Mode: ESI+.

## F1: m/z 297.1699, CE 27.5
- 67.055 (35) = C5H7+
- 69.034 (63) = C4H5O+
- 79.055 (31) = C6H7+
- 81.034 (32) = C5H5O+
- 81.071 (66) = C6H9+
- 85.029 (74) = C4H5O2+
- 91.055 (36) = C7H7+
- 93.071 (99) = C7H9+
- 95.086 (37) = C7H11+
- 97.029 (30) = C5H5O2+
- 105.070 (67) = C8H9+
- 107.086 (100) = C8H11+
- 109.102 (34) = C8H13+
- 119.086 (39) = C9H11+
- 121.102 (73) = C9H13+
- 133.102 (35) = C10H13+
- 135.117 (80) = C10H15+
- 147.117 (35) = C11H15+
- 159.117 (25) = C12H15+
- 261.148 (30) = C16H21O3+ (loss of 2 H2O)
- 279.159 (34) = C16H23O4+ (loss of H2O)
- 297.169 (50) = C16H25O5+ (precursor)
What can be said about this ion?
The ion is C16H25O5+. Confidence 1.00.

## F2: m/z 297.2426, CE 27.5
- 55.055 (44) = C4H7+
- 67.055 (80) = C5H7+
- 69.071 (72) = C5H9+
- 79.055 (43) = C6H7+
- 81.071 (100) = C6H9+
- 83.050 (19) = C5H7O+
- 83.086 (12) = C6H11+
- 91.055 (15) = C7H7+
- 93.071 (71) = C7H9+
- 95.086 (87) = C7H11+
- 97.065 (24) = C6H9O+
- 97.102 (21) = C7H13+
- 105.070 (16) = C8H9+
- 107.086 (25) = C8H11+
- 109.102 (36) = C8H13+
- 121.102 (51) = C9H13+
- 123.117 (22) = C9H15+
- 133.102 (13) = C10H13+
- 135.117 (15) = C10H15+
- 139.112 (24) = C9H15O+
- 261.221 (39) = C18H29O+ (loss of 2 H2O)
- 279.232 (93) = C18H31O2+ (loss of H2O)
What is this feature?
The ion is C18H33O3+. Confidence 1.00.

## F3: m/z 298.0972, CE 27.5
- 61.012 (5) = C2H5S+
- 136.062 (100) = C5H6N5+ protonated adenine
Identity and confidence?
Level 2: 5'-methylthioadenosine | C11H15N5O3S | [M+H]+ | CSCC1OC(n2cnc3c(N)ncnc32)C(O)C1O. Compound class: Nucleosides, nucleotides, and analogues / 5-deoxyribonucleosides.

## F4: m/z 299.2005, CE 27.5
- 79.055 (6) = C6H7+
- 81.071 (7) = C6H9+
- 91.055 (32) = C7H7+
- 93.070 (8) = C7H9+
- 95.086 (9) = C7H11+
- 105.070 (21) = C8H9+
- 107.086 (10) = C8H11+
- 116.062 (9)
- 119.049 (8) = C8H7O+
- 119.086 (18) = C9H11+
- 121.102 (9) = C9H13+
- 129.070 (11) = C10H9+
- 131.086 (43) = C10H11+
- 133.101 (6) = C10H13+
- 145.101 (6) = C11H13+
- 149.096 (6) = C10H13O+
- 157.101 (7) = C12H13+
- 159.080 (100) = C11H11O+
- 171.117 (6) = C13H15+
- 199.112 (6) = C14H15O+
- 281.191 (24) = C20H25O+ (loss of H2O)
- 299.200 (45) = C20H27O2+ (precursor)
What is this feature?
The ion is C20H27O2+. Confidence 1.00.

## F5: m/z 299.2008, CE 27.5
- 55.055 (18) = C4H7+
- 67.055 (21) = C5H7+
- 79.055 (15) = C6H7+
- 81.071 (26) = C6H9+
- 83.086 (17) = C6H11+
- 91.055 (26) = C7H7+
- 93.071 (27) = C7H9+
- 95.050 (49) = C6H7O+
- 95.086 (24) = C7H11+
- 105.070 (35) = C8H9+
- 107.086 (23) = C8H11+
- 109.065 (19) = C7H9O+
- 109.102 (15) = C8H13+
- 119.086 (57) = C9H11+
- 121.102 (16) = C9H13+
- 133.102 (30) = C10H13+
- 135.081 (16) = C9H11O+
- 143.086 (18) = C11H11+
- 145.101 (51) = C11H13+
- 157.101 (19) = C12H13+
- 197.133 (16) = C15H17+
- 299.201 (100) = C20H27O2+ (precursor)
What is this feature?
The ion is C20H27O2+. Confidence 1.00.

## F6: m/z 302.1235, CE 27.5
- 69.034 (13) = C4H5O+
- 69.932 (16)
- 70.066 (23) = C4H8N+
- 72.082 (100) = C4H10N+
- 85.029 (88) = C4H5O2+
- 86.097 (29) = C5H12N+
- 91.055 (10) = C7H7+
- 97.029 (34) = C5H5O2+
- 98.976 (15)
- 108.081 (14) = C7H10N+
- 112.076 (11) = C6H10NO+
- 122.061 (11) = C7H8NO+
- 127.039 (18) = C6H7O3+
- 136.076 (22) = C8H10NO+
- 140.071 (50) = C7H10NO2+
- 143.118 (69)
- 152.071 (17) = C8H10NO2+
- 164.071 (19) = C9H10NO2+
- 171.113 (37)
- 178.086 (15) = C10H12NO2+
- 182.081 (81) = C9H12NO3+
- 206.081 (40) = C11H12NO3+ (loss of C2H8O4)
Which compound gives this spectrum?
Ion C13H20NO7+, likely [M+H]+ of C13H19NO7; structure open. Confidence 0.91.
Chance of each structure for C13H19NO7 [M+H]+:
CCC1=C(C)C(=O)N(C2OC(CO)C(O)C(O)C2O)C1=O 0.26
something else 0.74

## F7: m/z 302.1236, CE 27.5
- 69.034 (18) = C4H5O+
- 70.066 (18) = C4H8N+
- 72.082 (100) = C4H10N+
- 81.034 (13) = C5H5O+
- 81.071 (12) = C6H9+
- 85.029 (100) = C4H5O2+
- 86.097 (26) = C5H12N+
- 91.055 (14) = C7H7+
- 97.029 (40) = C5H5O2+
- 98.976 (16)
- 108.081 (14) = C7H10N+
- 109.029 (10) = C6H5O2+
- 127.039 (17) = C6H7O3+
- 136.076 (21) = C8H10NO+
- 140.071 (52) = C7H10NO2+
- 143.118 (53)
- 152.071 (23) = C8H10NO2+
- 164.071 (27) = C9H10NO2+
- 171.113 (27)
- 178.087 (18) = C10H12NO2+
- 182.081 (89) = C9H12NO3+
- 206.081 (41) = C11H12NO3+ (loss of C2H8O4)
Best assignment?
Ion C13H20NO7+, likely [M+H]+ of C13H19NO7; structure open. Confidence 0.90.
Chance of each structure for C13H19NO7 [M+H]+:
CCC1=C(C)C(=O)N(C2OC(CO)C(O)C(O)C2O)C1=O 0.26
something else 0.74

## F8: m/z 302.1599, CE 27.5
- 57.034 (6) = C3H5O+
- 61.029 (8) = C2H5O2+
- 69.034 (17) = C4H5O+
- 70.066 (6)
- 71.050 (4)
- 73.029 (5) = C3H5O2+
- 81.034 (10) = C5H5O+
- 85.029 (100) = C4H5O2+
- 86.097 (47)
- 91.039 (6) = C3H7O3+
- 91.055 (5) = C7H7+
- 97.029 (25) = C5H5O2+
- 98.976 (6)
- 99.044 (4) = C5H7O2+
- 105.070 (9) = C8H9+
- 109.029 (7) = C6H5O2+
- 127.039 (28) = C6H7O3+
- 132.102 (5)
- 143.118 (27)
- 145.050 (47) = C6H9O4+
- 163.060 (10) = C6H11O5+
- 171.113 (8)
Best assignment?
The ion is C14H24NO6+. Likely class: Organooxygen compounds. Confidence 1.00.

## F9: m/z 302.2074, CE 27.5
- 69.071 (7) = C5H9+
- 75.056 (13) = C2H7N2O+
- 86.097 (100) = C5H12N+
- 132.102 (12) = C6H14NO2+
- 143.118 (72) = C7H15N2O+
- 159.101 (5)
- 169.084 (4)
- 171.113 (20) = C8H15N2O2+
- 189.123 (3)
Which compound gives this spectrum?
Ion C14H28N3O4+, likely [M+H]+ of C14H27N3O4; structure open. Confidence 0.98.
Chance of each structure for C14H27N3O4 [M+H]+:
Gly-Ile-Ile, CCC(C)C(NC(=O)C(NC(=O)CN)C(C)CC)C(=O)O 0.17
Gly-Leu-Ile, CCC(C)C(NC(=O)C(CC(C)C)NC(=O)CN)C(=O)O 0.05
Gly-Ile-Leu, CCC(C)C(NC(=O)CN)C(=O)NC(CC(C)C)C(=O)O 0.04
something else 0.74

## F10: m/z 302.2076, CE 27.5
- 69.071 (6) = C5H9+
- 75.056 (12) = C2H7N2O+
- 86.097 (100) = C5H12N+
- 98.061 (3)
- 132.102 (11) = C6H14NO2+
- 143.118 (77) = C7H15N2O+
- 157.085 (3)
- 158.097 (4)
- 159.100 (6)
- 169.085 (4)
- 171.113 (17) = C8H15N2O2+
Which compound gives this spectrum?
Ion C14H28N3O4+, likely [M+H]+ of C14H27N3O4; structure open. Confidence 0.98.
Chance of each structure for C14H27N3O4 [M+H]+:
Gly-Ile-Ile, CCC(C)C(NC(=O)C(NC(=O)CN)C(C)CC)C(=O)O 0.17
Gly-Leu-Ile, CCC(C)C(NC(=O)C(CC(C)C)NC(=O)CN)C(=O)O 0.05
Gly-Ile-Leu, CCC(C)C(NC(=O)CN)C(=O)NC(CC(C)C)C(=O)O 0.04
something else 0.74

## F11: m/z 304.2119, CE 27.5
- 56.050 (6) = C3H6N+
- 58.066 (4)
- 67.055 (5) = C5H7+
- 70.066 (8) = C4H8N+
- 72.082 (6) = C4H10N+
- 74.061 (100) = C3H8NO+
- 79.055 (4) = C6H7+
- 81.071 (4) = C6H9+
- 86.097 (7) = C5H12N+
- 91.055 (4) = C7H7+
- 93.071 (4) = C7H9+
- 120.081 (7) = C8H10N+
- 238.181 (4)
- 250.180 (4)
- 268.190 (4)
- 286.201 (19) = C15H28NO4+ (loss of H2O)
- 304.212 (69) = C15H30NO5+ (precursor)
What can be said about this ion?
Ion C15H30NO5+, likely [M+H]+ of C15H29NO5; structure open. Confidence 0.91.

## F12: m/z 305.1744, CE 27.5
- 55.055 (32) = C4H7+
- 57.034 (83) = C3H5O+
- 67.055 (43) = C5H7+
- 69.071 (26) = C5H9+
- 79.055 (66) = C6H7+
- 81.071 (77) = C6H9+
- 91.055 (62) = C7H7+
- 93.071 (51) = C7H9+
- 95.050 (46) = C6H7O+
- 95.086 (38) = C7H11+
- 105.070 (53) = C8H9+
- 107.050 (29) = C7H7O+
- 107.086 (36) = C8H11+
- 109.065 (100) = C7H9O+
- 119.086 (39) = C9H11+
- 131.086 (33) = C10H11+
- 135.081 (38) = C9H11O+
- 137.060 (64) = C8H9O2+
- 175.075 (39) = C11H11O2+
- 231.138 (40) = C15H19O2+ (loss of C3H6O2)
- 287.164 (70) = C18H23O3+ (loss of H2O)
- 305.175 (70) = C18H25O4+ (precursor)
What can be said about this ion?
The ion is C18H25O4+. Confidence 1.00.

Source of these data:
Source given for the study: Phyllostachys edulis
Mass spectrometer: Q Exactive
Data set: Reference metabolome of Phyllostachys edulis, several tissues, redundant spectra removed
